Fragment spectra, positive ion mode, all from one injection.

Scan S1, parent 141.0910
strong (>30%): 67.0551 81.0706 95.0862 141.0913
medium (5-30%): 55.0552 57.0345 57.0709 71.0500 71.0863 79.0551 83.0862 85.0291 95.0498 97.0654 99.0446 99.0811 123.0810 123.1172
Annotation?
Ion C8H13O2+, likely [M+H]+ of C8H12O2; structure open. Retention time: 726 s.
Peaks: 141.0913 = C8H13O2+ precursor; 123.0810 = C8H11O+ (H2O lost); 99.0811 = C6H11O+ (C2H2O lost); 99.0446 = C5H7O2+ (C3H6 lost); 97.0654 = C6H9O+ (C2H4O lost); 95.0862 = C7H11+ (CH2O2 lost); 95.0498 = C6H7O+ (C2H6O lost); 85.0291 = C4H5O2+ (C4H8 lost); 83.0862 = C6H11+ (C2H2O2 lost); 81.0706 = C6H9+ (C2H4O2 lost); 79.0551 = C6H7+ (C2H6O2 lost); 71.0863 = C5H11+ (C3H2O2 lost); 71.0500 = C4H7O+ (C4H6O lost); 67.0551 = C5H7+ (C3H6O2 lost); 57.0709 = C4H9+ (C4H4O2 lost); 57.0345 = C3H5O+ (C5H8O lost); 55.0552 = C4H7+ (C4H6O2 lost)

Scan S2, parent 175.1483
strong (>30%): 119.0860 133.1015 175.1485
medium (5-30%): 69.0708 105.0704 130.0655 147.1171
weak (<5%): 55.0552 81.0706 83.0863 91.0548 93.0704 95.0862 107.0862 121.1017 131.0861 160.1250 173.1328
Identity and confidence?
Composition C13H19+; not identified further. Retention time: 727 s.
Peaks: 175.1485 = C13H19+ precursor; 147.1171 = C11H15+ (C2H4 lost); 133.1015 = C10H13+ (C3H6 lost); 121.1017 = C9H13+ (C4H6 lost); 119.0860 = C9H11+ (C4H8 lost); 107.0862 = C8H11+ (C5H8 lost); 105.0704 = C8H9+ (C5H10 lost); 95.0862 = C7H11+ (C6H8 lost); 93.0704 = C7H9+ (C6H10 lost); 91.0548 = C7H7+ (C6H12 lost); 83.0863 = C6H11+ (C7H8 lost); 81.0706 = C6H9+ (C7H10 lost); 69.0708 = C5H9+; 55.0552 = C4H7+

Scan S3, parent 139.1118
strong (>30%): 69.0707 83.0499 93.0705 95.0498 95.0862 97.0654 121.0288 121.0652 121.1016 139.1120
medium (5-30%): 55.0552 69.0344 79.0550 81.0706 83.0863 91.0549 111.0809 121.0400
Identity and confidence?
Composition C9H15O+; not identified further. Retention time: 727 s.
Peaks: 139.1120 = C9H15O+ precursor; 121.1016 = C9H13+ (H2O lost); 111.0809 = C7H11O+ (C2H4 lost); 97.0654 = C6H9O+ (C3H6 lost); 95.0862 = C7H11+ (C2H4O lost); 95.0498 = C6H7O+ (C3H8 lost); 93.0705 = C7H9+ (C2H6O lost); 91.0549 = C7H7+ (C2H8O lost); 83.0863 = C6H11+ (C3H4O lost); 83.0499 = C5H7O+ (C4H8 lost); 81.0706 = C6H9+ (C3H6O lost); 79.0550 = C6H7+ (C3H8O lost); 69.0707 = C5H9+ (C4H6O lost); 69.0344 = C4H5O+ (C5H10 lost); 55.0552 = C4H7+ (C5H8O lost)

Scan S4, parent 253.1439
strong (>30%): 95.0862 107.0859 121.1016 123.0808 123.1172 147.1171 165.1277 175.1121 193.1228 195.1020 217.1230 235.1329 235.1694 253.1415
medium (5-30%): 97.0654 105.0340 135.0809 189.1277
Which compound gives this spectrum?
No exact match. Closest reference: artemisinin, CC1CCC2C(C)C(=O)OC3OC4(C)CCC1C32OO4 ([M+H-H2O]+ 265.1434), shifted by -12.0000 (-C). 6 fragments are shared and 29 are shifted. Ion formula C14H21O4+. The link is tentative. Retention time: 727 s.
Peaks: 253.1415 = C14H21O4+ precursor; 235.1329 = C14H19O3+ (H2O lost); 217.1230 = C14H17O2+ (2 H2O lost); 195.1020 = C11H15O3+ (C3H6O lost); 193.1228 = C12H17O2+ (C2H4O2 lost); 189.1277 = C13H17O+ (CH2O2 + H2O lost); 175.1121 = C12H15O+ (C2H6O3 lost); 165.1277 = C11H17O+ (C3H4O3 lost); 147.1171 = C11H15+; 135.0809 = C9H11O+; 123.0808 = C8H11O+; 121.1016 = C9H13+; 107.0859 = C8H11+; 97.0654 = C6H9O+; 95.0862 = C7H11+

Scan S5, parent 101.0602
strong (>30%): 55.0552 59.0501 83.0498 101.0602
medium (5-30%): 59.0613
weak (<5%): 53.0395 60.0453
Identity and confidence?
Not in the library, but it fragments like a known compound (Cc1cc(O)c(C)o1) offset by -12.0000 = -C. (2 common, 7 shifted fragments) Formula C5H8O2, [M+H]+. The link is tentative. Retention time: 728 s.
Peaks: 101.0602 = C5H9O2+ precursor; 83.0498 = C5H7O+ (H2O lost); 59.0501 = C3H7O+ (C2H2O lost); 55.0552 = C4H7+ (CH2O2 lost); 53.0395 = C4H5+ (CH4O2 lost)

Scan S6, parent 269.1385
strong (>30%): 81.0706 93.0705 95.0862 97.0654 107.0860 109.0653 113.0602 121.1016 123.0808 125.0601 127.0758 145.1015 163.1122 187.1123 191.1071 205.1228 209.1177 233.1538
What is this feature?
Composition C14H21O5+; not identified further. Retention time: 728 s.
Peaks: 209.1177 = C12H17O3+ (C2H4O2 lost); 205.1228 = C13H17O2+ (CH2O2 + H2O lost); 191.1071 = C12H15O2+ (C2H6O3 lost); 187.1123 = C13H15O+ (CH6O4 lost); 163.1122 = C11H15O+; 145.1015 = C11H13+; 127.0758 = C7H11O2+; 125.0601 = C7H9O2+; 123.0808 = C8H11O+; 121.1016 = C9H13+; 113.0602 = C6H9O2+; 109.0653 = C7H9O+; 107.0860 = C8H11+; 97.0654 = C6H9O+; 95.0862 = C7H11+; 93.0705 = C7H9+; 81.0706 = C6H9+

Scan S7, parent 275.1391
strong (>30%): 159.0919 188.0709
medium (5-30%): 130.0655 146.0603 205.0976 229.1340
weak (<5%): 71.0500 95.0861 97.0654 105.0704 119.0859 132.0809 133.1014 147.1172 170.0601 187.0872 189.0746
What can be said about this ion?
Ion C15H19N2O3+, likely [M+H]+ of C15H18N2O3; structure open. Retention time: 728 s.
Peaks: 229.1340 = C14H17N2O+ (CH2O2 lost); 205.0976 = C11H13N2O2+ (C4H6O lost); 188.0709 = C11H10NO2+ (C4H9NO lost); 187.0872 = C11H11N2O+ (C4H8O2 lost); 159.0919 = C10H11N2+; 146.0603 = C9H8NO+; 130.0655 = C9H8N+; 71.0500 = C4H7O+
Chance of each structure for C15H18N2O3 [M+H]+: 3-(1H-indol-3-yl)-2-(2-methylpropanamido)propanoic acid, CC(C)C(=O)NC(Cc1c[nH]c2ccccc12)C(=O)O, p=7%; C4:0 N-Acyl Tryptophan, CCCC(=O)NC(Cc1c[nH]c2ccccc12)C(=O)O (in silico), p=5%; something else, p=88%

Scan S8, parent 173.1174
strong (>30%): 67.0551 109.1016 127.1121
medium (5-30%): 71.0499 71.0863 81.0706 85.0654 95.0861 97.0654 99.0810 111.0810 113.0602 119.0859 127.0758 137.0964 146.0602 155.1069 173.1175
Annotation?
Ion C9H17O3+, likely [M+H]+ of C9H16O3; structure open. Retention time: 728 s.
Peaks: 173.1175 = C9H17O3+ precursor; 155.1069 = C9H15O2+ (H2O lost); 137.0964 = C9H13O+ (2 H2O lost); 127.1121 = C8H15O+ (CH2O2 lost); 127.0758 = C7H11O2+ (C2H6O lost); 119.0859 = C9H11+ (3 H2O lost); 113.0602 = C6H9O2+ (C3H8O lost); 111.0810 = C7H11O+ (C2H6O2 lost); 109.1016 = C8H13+ (CH2O2 + H2O lost); 99.0810 = C6H11O+ (C3H6O2 lost); 97.0654 = C6H9O+ (C3H8O2 lost); 95.0861 = C7H11+ (C2H6O3 lost); 85.0654 = C5H9O+ (C4H8O2 lost); 81.0706 = C6H9+ (C3H8O3 lost); 71.0863 = C5H11+; 71.0499 = C4H7O+; 67.0551 = C5H7+

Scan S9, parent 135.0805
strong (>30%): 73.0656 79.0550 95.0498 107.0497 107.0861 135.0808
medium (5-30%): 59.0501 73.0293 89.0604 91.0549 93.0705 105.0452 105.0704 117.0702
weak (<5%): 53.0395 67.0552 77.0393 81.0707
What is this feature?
Composition C9H11O+; not identified further. Retention time: 729 s.
Peaks: 135.0808 = C9H11O+ precursor; 117.0702 = C9H9+ (H2O lost); 107.0861 = C8H11+ (CO lost); 107.0497 = C7H7O+ (C2H4 lost); 105.0704 = C8H9+ (CH2O lost); 95.0498 = C6H7O+ (C3H4 lost); 93.0705 = C7H9+ (C2H2O lost); 91.0549 = C7H7+ (C2H4O lost); 81.0707 = C6H9+ (C3H2O lost); 79.0550 = C6H7+ (C3H4O lost); 77.0393 = C6H5+ (C3H6O lost); 67.0552 = C5H7+ (C4H4O lost); 59.0501 = C3H7O+ (C6H4 lost)

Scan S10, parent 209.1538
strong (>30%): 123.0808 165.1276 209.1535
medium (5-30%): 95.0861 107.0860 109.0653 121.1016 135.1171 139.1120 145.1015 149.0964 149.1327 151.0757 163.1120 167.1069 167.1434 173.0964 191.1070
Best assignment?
Composition C13H21O2+; not identified further. Retention time: 729 s.
Peaks: 209.1535 = C13H21O2+ precursor; 167.1434 = C11H19O+ (C2H2O lost); 167.1069 = C10H15O2+ (C3H6 lost); 165.1276 = C11H17O+ (C2H4O lost); 163.1120 = C11H15O+ (C2H6O lost); 151.0757 = C9H11O2+ (C4H10 lost); 149.1327 = C11H17+ (C2H4O2 lost); 149.0964 = C10H13O+ (C3H8O lost); 145.1015 = C11H13+ (C2H8O2 lost); 139.1120 = C9H15O+ (C4H6O lost); 135.1171 = C10H15+ (C3H6O2 lost); 123.0808 = C8H11O+ (C5H10O lost); 121.1016 = C9H13+ (C4H8O2 lost); 109.0653 = C7H9O+; 107.0860 = C8H11+; 95.0861 = C7H11+

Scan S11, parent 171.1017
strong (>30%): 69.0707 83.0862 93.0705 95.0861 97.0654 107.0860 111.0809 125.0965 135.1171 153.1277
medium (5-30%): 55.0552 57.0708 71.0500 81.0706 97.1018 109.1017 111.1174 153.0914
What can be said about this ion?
Ion C9H15O3+, likely [M+H]+ of C9H14O3; structure open. Retention time: 729 s.
Peaks: 153.0914 = C9H13O2+ (H2O lost); 125.0965 = C8H13O+ (CH2O2 lost); 111.0809 = C7H11O+ (C2H4O2 lost); 109.1017 = C8H13+ (CH2O3 lost); 107.0860 = C8H11+ (CH2O2 + H2O lost); 97.1018 = C7H13+ (C2H2O3 lost); 97.0654 = C6H9O+ (C3H6O2 lost); 95.0861 = C7H11+ (C2H4O3 lost); 93.0705 = C7H9+ (C2H6O3 lost); 83.0862 = C6H11+ (C3H4O3 lost); 81.0706 = C6H9+ (C3H6O3 lost); 71.0500 = C4H7O+; 69.0707 = C5H9+; 57.0708 = C4H9+; 55.0552 = C4H7+
Chance of each structure for C9H14O3 [M+H]+: 4-hydroxybut-2-enyl 2-methylbut-2-enoate, CC=C(C)C(=O)OCC=CCO, p=18%; [(Z)-hex-2-enyl] 2-oxopropanoate, CCCC=CCOC(=O)C(C)=O, p=4%; something else, p=78%

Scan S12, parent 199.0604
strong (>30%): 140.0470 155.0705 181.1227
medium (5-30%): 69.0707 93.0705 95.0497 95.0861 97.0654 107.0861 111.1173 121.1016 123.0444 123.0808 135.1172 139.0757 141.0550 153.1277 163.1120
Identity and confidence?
Ion C9H11O5+, likely [M+H]+ of C9H10O5; structure open. Retention time: 730 s.
Peaks: 155.0705 = C8H11O3+ (CO2 lost); 141.0550 = C7H9O3+ (C2H2O2 lost); 140.0470 = C7H8O3+•; 123.0444 = C7H7O2+ (C2H4O3 lost); 97.0654 = C6H9O+; 95.0497 = C6H7O+; 93.0705 = C7H9+; 69.0707 = C5H9+
Chance of each structure for C9H10O5 [M+H]+: Syringic acid, COc1cc(C(=O)O)cc(OC)c1O, p=18%; 3-Hydroxy-4,5-dimethoxybenzoic acid, COc1cc(C(=O)O)cc(O)c1OC, p=8%; something else, p=74%

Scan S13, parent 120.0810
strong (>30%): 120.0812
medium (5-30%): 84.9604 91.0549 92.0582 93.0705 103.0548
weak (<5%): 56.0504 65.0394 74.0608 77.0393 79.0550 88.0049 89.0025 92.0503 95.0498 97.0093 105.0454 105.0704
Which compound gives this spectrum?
Composition C8H10N+; not identified further. Retention time: 730 s.
Peaks: 120.0812 = C8H10N+ precursor; 103.0548 = C8H7+ (NH3 lost); 93.0705 = C7H9+ (HCN lost); 92.0503 = C6H6N+ (C2H4 lost); 91.0549 = C7H7+ (CH3N lost); 79.0550 = C6H7+ (C2H3N lost); 65.0394 = C5H5+ (C3H5N lost)

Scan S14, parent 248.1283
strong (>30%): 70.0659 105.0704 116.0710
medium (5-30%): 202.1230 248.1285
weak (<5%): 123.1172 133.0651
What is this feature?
Level 2: C14H17NO3 | [M+H]+ | N1(C(=O)CCc2ccccc2)CCCC1C(=O)O. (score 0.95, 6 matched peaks). Retention time: 730 s.
Peaks: 248.1285 = C14H18NO3+ precursor; 202.1230 = C13H16NO+ (CH2O2 lost); 133.0651 = C9H9O+ from *C(=O)CCc1ccccc1; 116.0710 = C5H10NO2+ from *N1CCCC1C(=O)O; 105.0704 = C8H9+ from *CCc1ccccc1; 70.0659 = C4H8N+ pyrrolinium (proline/pyrrolidine immonium)

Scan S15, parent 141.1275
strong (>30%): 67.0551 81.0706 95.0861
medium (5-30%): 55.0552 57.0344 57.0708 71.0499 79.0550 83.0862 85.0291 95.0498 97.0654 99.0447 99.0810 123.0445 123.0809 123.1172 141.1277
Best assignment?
Ion C9H17O+, likely [M+H]+ of C9H16O; structure open. Retention time: 731 s.
Peaks: 141.1277 = C9H17O+ precursor; 123.1172 = C9H15+ (H2O lost); 99.0810 = C6H11O+ (C3H6 lost); 97.0654 = C6H9O+ (C3H8 lost); 95.0861 = C7H11+ (C2H6O lost); 83.0862 = C6H11+ (C3H6O lost); 81.0706 = C6H9+ (C3H8O lost); 79.0550 = C6H7+ (C3H10O lost); 71.0499 = C4H7O+ (C5H10 lost); 67.0551 = C5H7+ (C4H10O lost); 57.0708 = C4H9+ (C5H8O lost); 57.0344 = C3H5O+ (C6H12 lost); 55.0552 = C4H7+ (C5H10O lost)

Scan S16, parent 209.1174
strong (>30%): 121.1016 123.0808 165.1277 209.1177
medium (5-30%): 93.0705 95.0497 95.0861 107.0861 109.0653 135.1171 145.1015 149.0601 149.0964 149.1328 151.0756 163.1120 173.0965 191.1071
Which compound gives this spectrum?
Composition C12H17O3+; not identified further. Retention time: 731 s.
Peaks: 209.1177 = C12H17O3+ precursor; 191.1071 = C12H15O2+ (H2O lost); 173.0965 = C12H13O+ (2 H2O lost); 165.1277 = C11H17O+ (CO2 lost); 163.1120 = C11H15O+ (CH2O2 lost); 151.0756 = C9H11O2+ (C3H6O lost); 149.0964 = C10H13O+ (C2H4O2 lost); 149.0601 = C9H9O2+ (C3H8O lost); 145.1015 = C11H13+ (CH2O2 + H2O lost); 135.1171 = C10H15+ (C2H2O3 lost); 123.0808 = C8H11O+ (C4H6O2 lost); 121.1016 = C9H13+ (C3H4O3 lost); 109.0653 = C7H9O+; 107.0861 = C8H11+; 95.0861 = C7H11+; 95.0497 = C6H7O+; 93.0705 = C7H9+

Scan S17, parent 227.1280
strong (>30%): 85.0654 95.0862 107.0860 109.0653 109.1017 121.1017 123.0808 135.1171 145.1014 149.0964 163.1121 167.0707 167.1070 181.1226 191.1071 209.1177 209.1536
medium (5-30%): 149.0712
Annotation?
Composition C12H19O4+; not identified further. Retention time: 731 s.
Peaks: 209.1177 = C12H17O3+ (H2O lost); 191.1071 = C12H15O2+ (2 H2O lost); 181.1226 = C11H17O2+ (CH2O2 lost); 167.1070 = C10H15O2+ (C2H4O2 lost); 167.0707 = C9H11O3+ (C3H8O lost); 163.1121 = C11H15O+ (CH2O2 + H2O lost); 149.0964 = C10H13O+ (C2H6O3 lost); 145.1014 = C11H13+ (CH6O4 lost); 135.1171 = C10H15+ (C2H4O4 lost); 123.0808 = C8H11O+; 121.1017 = C9H13+; 109.1017 = C8H13+; 109.0653 = C7H9O+; 107.0860 = C8H11+; 95.0862 = C7H11+; 85.0654 = C5H9O+

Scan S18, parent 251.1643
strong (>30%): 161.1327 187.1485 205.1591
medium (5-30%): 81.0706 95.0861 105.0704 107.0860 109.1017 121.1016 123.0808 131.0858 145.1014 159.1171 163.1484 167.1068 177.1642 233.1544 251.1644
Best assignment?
Composition C15H23O3+; not identified further. Retention time: 732 s.
Peaks: 251.1644 = C15H23O3+ precursor; 233.1544 = C15H21O2+ (H2O lost); 205.1591 = C14H21O+ (CH2O2 lost); 187.1485 = C14H19+ (CH2O2 + H2O lost); 177.1642 = C13H21+ (C2H2O3 lost); 167.1068 = C10H15O2+ (C5H8O lost); 163.1484 = C12H19+ (C3H4O3 lost); 161.1327 = C12H17+ (C3H6O3 lost); 159.1171 = C12H15+ (C3H8O3 lost); 145.1014 = C11H13+; 131.0858 = C10H11+; 123.0808 = C8H11O+; 121.1016 = C9H13+; 109.1017 = C8H13+; 107.0860 = C8H11+; 105.0704 = C8H9+; 95.0861 = C7H11+; 81.0706 = C6H9+

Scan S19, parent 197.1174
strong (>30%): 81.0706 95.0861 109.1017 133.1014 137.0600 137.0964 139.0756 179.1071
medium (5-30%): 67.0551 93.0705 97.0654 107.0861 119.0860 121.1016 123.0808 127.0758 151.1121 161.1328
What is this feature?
Composition C11H17O3+; not identified further. Retention time: 732 s.
Peaks: 179.1071 = C11H15O2+ (H2O lost); 151.1121 = C10H15O+ (CH2O2 lost); 139.0756 = C8H11O2+ (C3H6O lost); 137.0964 = C9H13O+ (C2H4O2 lost); 137.0600 = C8H9O2+ (C3H8O lost); 133.1014 = C10H13+ (CH2O2 + H2O lost); 127.0758 = C7H11O2+ (C4H6O lost); 123.0808 = C8H11O+ (C3H6O2 lost); 121.1016 = C9H13+ (C2H4O3 lost); 119.0860 = C9H11+ (C2H6O3 lost); 109.1017 = C8H13+ (C3H4O3 lost); 107.0861 = C8H11+ (C3H6O3 lost); 97.0654 = C6H9O+; 95.0861 = C7H11+; 93.0705 = C7H9+; 81.0706 = C6H9+; 67.0551 = C5H7+

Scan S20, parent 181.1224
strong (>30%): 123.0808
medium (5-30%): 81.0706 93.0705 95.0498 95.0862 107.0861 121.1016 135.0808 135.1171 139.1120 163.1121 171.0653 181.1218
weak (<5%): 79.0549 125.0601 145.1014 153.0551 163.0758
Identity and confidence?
Composition C11H17O2+; not identified further. Retention time: 734 s.
Peaks: 181.1218 = C11H17O2+ precursor; 163.1121 = C11H15O+ (H2O lost); 139.1120 = C9H15O+ (C2H2O lost); 135.1171 = C10H15+ (CH2O2 lost); 135.0808 = C9H11O+ (C2H6O lost); 123.0808 = C8H11O+ (C3H6O lost); 121.1016 = C9H13+ (C2H4O2 lost); 107.0861 = C8H11+ (C3H6O2 lost); 95.0862 = C7H11+ (C4H6O2 lost); 95.0498 = C6H7O+ (C5H10O lost); 93.0705 = C7H9+ (C4H8O2 lost); 81.0706 = C6H9+

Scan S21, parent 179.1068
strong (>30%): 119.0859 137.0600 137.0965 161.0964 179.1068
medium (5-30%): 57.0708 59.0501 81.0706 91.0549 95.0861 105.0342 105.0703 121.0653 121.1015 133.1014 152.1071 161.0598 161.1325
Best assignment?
Composition C11H15O2+; not identified further. Retention time: 734 s.
Peaks: 179.1068 = C11H15O2+ precursor; 161.0964 = C11H13O+ (H2O lost); 137.0965 = C9H13O+ (C2H2O lost); 137.0600 = C8H9O2+ (C3H6 lost); 133.1014 = C10H13+ (CH2O2 lost); 121.1015 = C9H13+ (C2H2O2 lost); 121.0653 = C8H9O+ (C3H6O lost); 119.0859 = C9H11+ (C2H4O2 lost); 105.0703 = C8H9+ (C3H6O2 lost); 105.0342 = C7H5O+ (C4H10O lost); 95.0861 = C7H11+ (C4H4O2 lost); 91.0549 = C7H7+ (C4H8O2 lost); 81.0706 = C6H9+ (C5H6O2 lost); 59.0501 = C3H7O+; 57.0708 = C4H9+

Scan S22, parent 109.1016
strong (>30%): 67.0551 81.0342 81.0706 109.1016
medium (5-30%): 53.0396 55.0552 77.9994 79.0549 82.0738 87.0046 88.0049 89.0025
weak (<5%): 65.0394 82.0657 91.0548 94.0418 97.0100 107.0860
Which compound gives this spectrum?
Composition C8H13+; not identified further. Retention time: 734 s.
Peaks: 109.1016 = C8H13+ precursor; 81.0706 = C6H9+ (C2H4 lost); 79.0549 = C6H7+ (C2H6 lost); 67.0551 = C5H7+ (C3H6 lost); 65.0394 = C5H5+ (C3H8 lost); 55.0552 = C4H7+ (C4H6 lost); 53.0396 = C4H5+ (C4H8 lost)

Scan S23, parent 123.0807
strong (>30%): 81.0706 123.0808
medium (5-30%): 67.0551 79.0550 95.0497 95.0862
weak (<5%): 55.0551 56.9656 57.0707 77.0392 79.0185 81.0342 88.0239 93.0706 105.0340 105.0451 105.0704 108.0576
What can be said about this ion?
Composition C8H11O+; not identified further. Retention time: 735 s.
Peaks: 123.0808 = C8H11O+ precursor; 105.0704 = C8H9+ (H2O lost); 95.0862 = C7H11+ (CO lost); 95.0497 = C6H7O+ (C2H4 lost); 93.0706 = C7H9+ (CH2O lost); 81.0706 = C6H9+ (C2H2O lost); 79.0550 = C6H7+ (C2H4O lost); 79.0185 = C5H3O+ (C3H8 lost); 67.0551 = C5H7+ (C3H4O lost); 55.0551 = C4H7+ (C4H4O lost)

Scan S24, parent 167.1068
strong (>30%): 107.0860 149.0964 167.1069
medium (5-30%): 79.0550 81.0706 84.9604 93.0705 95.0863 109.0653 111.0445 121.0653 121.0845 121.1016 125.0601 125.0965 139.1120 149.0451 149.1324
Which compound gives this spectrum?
Composition C10H15O2+; not identified further. Retention time: 735 s.
Peaks: 167.1069 = C10H15O2+ precursor; 149.0964 = C10H13O+ (H2O lost); 139.1120 = C9H15O+ (CO lost); 125.0965 = C8H13O+ (C2H2O lost); 125.0601 = C7H9O2+ (C3H6 lost); 121.1016 = C9H13+ (CH2O2 lost); 121.0653 = C8H9O+ (C2H6O lost); 111.0445 = C6H7O2+ (C4H8 lost); 109.0653 = C7H9O+ (C3H6O lost); 107.0860 = C8H11+ (C2H4O2 lost); 95.0863 = C7H11+ (C3H4O2 lost); 93.0705 = C7H9+ (C3H6O2 lost); 81.0706 = C6H9+ (C4H6O2 lost); 79.0550 = C6H7+ (C4H8O2 lost)

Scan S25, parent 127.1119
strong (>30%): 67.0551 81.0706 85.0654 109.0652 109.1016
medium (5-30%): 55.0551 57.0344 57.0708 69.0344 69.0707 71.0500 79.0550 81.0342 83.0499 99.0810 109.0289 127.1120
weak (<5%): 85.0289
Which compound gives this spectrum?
Ion C8H15O+, likely [M+H]+ of C8H14O; structure open. Retention time: 735 s.
Peaks: 127.1120 = C8H15O+ precursor; 109.1016 = C8H13+ (H2O lost); 99.0810 = C6H11O+ (C2H4 lost); 85.0654 = C5H9O+ (C3H6 lost); 83.0499 = C5H7O+ (C3H8 lost); 81.0706 = C6H9+ (C2H6O lost); 79.0550 = C6H7+ (C2H8O lost); 71.0500 = C4H7O+ (C4H8 lost); 69.0707 = C5H9+ (C3H6O lost); 69.0344 = C4H5O+ (C4H10 lost); 67.0551 = C5H7+ (C3H8O lost); 57.0708 = C4H9+ (C4H6O lost); 57.0344 = C3H5O+ (C5H10 lost); 55.0551 = C4H7+ (C4H8O lost)

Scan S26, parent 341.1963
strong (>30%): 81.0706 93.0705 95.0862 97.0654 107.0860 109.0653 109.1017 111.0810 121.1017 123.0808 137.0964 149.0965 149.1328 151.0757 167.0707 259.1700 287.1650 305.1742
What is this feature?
Composition C18H29O6+; not identified further. Retention time: 736 s.
Peaks: 287.1650 = C18H23O3+ (3 H2O lost); 259.1700 = C17H23O2+ (CH6O4 lost); 167.0707 = C9H11O3+; 151.0757 = C9H11O2+; 149.1328 = C11H17+; 149.0965 = C10H13O+; 137.0964 = C9H13O+; 123.0808 = C8H11O+; 121.1017 = C9H13+; 111.0810 = C7H11O+; 109.1017 = C8H13+; 109.0653 = C7H9O+; 107.0860 = C8H11+; 97.0654 = C6H9O+; 95.0862 = C7H11+; 93.0705 = C7H9+; 81.0706 = C6H9+

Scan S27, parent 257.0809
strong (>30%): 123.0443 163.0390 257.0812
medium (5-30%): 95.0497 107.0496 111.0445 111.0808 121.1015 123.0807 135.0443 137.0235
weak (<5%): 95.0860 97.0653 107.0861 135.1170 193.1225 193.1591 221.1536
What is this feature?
C15H12O4, [M+H]+: Dihydrodaidzein or an isomer (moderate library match). O=C1c2ccc(O)cc2OCC1c1ccc(O)cc1. (Phenylpropanoids and polyketides > Isoflavonoids). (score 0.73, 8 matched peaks). Retention time: 736 s.
Peaks: 257.0812 = C15H13O4+ precursor; 163.0390 = C9H7O3+ (C6H6O lost); 137.0235 = C7H5O3+; 135.0443 = C8H7O2+; 123.0443 = C7H7O2+; 107.0496 = C7H7O+; 95.0497 = C6H7O+

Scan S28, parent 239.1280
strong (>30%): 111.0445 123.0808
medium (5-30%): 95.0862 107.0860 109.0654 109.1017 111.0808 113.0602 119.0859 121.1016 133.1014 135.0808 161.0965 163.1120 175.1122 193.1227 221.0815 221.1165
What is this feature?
Composition C13H19O4+; not identified further. Retention time: 736 s.
Peaks: 193.1227 = C12H17O2+ (CH2O2 lost); 175.1122 = C12H15O+ (CH2O2 + H2O lost); 163.1120 = C11H15O+ (C2H4O3 lost); 161.0965 = C11H13O+ (C2H6O3 lost); 135.0808 = C9H11O+; 133.1014 = C10H13+; 123.0808 = C8H11O+; 121.1016 = C9H13+; 119.0859 = C9H11+; 113.0602 = C6H9O2+; 111.0808 = C7H11O+; 111.0445 = C6H7O2+; 109.1017 = C8H13+; 109.0654 = C7H9O+; 107.0860 = C8H11+; 95.0862 = C7H11+

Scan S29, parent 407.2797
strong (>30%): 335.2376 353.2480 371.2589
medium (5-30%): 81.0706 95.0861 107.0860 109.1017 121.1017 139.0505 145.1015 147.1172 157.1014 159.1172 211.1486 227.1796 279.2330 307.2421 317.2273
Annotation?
Ion C24H39O5+, likely [M+H]+ of C24H38O5; structure open. Likely class: Steroids and steroid derivatives. Retention time: 737 s.
Peaks: 371.2589 = C24H35O3+ (2 H2O lost); 353.2480 = C24H33O2+ (3 H2O lost); 335.2376 = C24H31O+ (H8O4 lost); 317.2273 = C24H29+ (H10O5 lost); 307.2421 = C23H31+; 279.2330 = C18H31O2+; 227.1796 = C17H23+; 211.1486 = C16H19+; 159.1172 = C12H15+; 157.1014 = C12H13+; 147.1172 = C11H15+; 145.1015 = C11H13+; 121.1017 = C9H13+; 109.1017 = C8H13+; 107.0860 = C8H11+; 95.0861 = C7H11+; 81.0706 = C6H9+

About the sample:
Organism: Mus musculus
Acquired on: Q-Exactive
Study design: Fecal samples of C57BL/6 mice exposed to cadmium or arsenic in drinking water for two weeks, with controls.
Sample: method: nanoLC Q-Exactive positive DDA; material: feces; medium: drinking water; time: 2 weeks exposure; strain: C57BL/6
Dataset: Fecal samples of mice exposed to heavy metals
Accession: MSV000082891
